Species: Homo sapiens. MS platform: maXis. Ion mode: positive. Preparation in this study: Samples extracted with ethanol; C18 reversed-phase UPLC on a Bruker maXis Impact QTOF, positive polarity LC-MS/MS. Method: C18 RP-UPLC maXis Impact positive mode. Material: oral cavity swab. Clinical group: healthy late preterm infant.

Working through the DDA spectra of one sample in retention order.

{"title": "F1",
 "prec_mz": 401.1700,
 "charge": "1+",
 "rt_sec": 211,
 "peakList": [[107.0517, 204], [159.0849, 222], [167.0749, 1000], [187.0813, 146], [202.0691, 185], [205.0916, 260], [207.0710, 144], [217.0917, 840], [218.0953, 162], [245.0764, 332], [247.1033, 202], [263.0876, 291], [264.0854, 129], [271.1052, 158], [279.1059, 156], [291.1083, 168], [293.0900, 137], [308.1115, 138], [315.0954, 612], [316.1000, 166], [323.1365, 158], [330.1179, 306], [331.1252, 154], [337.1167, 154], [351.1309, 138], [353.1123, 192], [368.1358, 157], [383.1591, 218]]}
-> Assigned ions: 383.1591 C22H21F2N2O2+, 107.0517 C4H8FO2+. Formula only (level 4): C22H22F2N2O3, [M+H]+.

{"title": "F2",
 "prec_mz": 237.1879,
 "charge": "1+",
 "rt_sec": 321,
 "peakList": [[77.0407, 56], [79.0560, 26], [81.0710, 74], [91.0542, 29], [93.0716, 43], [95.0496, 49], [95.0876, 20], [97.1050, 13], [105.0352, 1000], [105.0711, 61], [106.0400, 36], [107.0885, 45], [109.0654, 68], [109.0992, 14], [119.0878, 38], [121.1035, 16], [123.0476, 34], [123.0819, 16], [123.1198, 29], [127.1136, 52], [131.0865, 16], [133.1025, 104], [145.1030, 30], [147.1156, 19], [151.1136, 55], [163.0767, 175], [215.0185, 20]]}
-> Fragments: 133.1025 C10H13+, 105.0352 C7H5O+, 81.0710 C6H9+. C15H25O2+; most likely C15H24O2 as [M+H]+. No structure assigned.

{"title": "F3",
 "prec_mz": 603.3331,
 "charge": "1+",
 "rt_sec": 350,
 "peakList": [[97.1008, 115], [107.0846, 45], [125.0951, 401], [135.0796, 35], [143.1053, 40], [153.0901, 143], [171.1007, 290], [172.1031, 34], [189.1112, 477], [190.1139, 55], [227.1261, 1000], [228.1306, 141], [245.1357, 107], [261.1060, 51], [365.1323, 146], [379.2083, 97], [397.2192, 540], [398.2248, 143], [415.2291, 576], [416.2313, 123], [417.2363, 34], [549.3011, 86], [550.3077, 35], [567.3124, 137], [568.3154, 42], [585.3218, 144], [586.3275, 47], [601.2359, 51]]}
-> The ion is C30H51O12+. Another ion of the same compound would help confirm this.

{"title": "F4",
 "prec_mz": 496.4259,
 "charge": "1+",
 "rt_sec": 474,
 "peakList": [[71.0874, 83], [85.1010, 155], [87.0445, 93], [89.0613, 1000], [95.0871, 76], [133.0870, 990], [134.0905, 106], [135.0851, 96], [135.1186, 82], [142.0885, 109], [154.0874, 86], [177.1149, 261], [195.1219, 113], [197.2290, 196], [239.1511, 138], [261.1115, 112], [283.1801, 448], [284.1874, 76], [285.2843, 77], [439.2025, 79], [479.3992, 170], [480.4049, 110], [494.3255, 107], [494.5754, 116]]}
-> Peaks explained: 479.3992 C26H55O7+, 197.2290 C14H29+, 85.1010 C6H13+. The ion is C26H58NO7+.
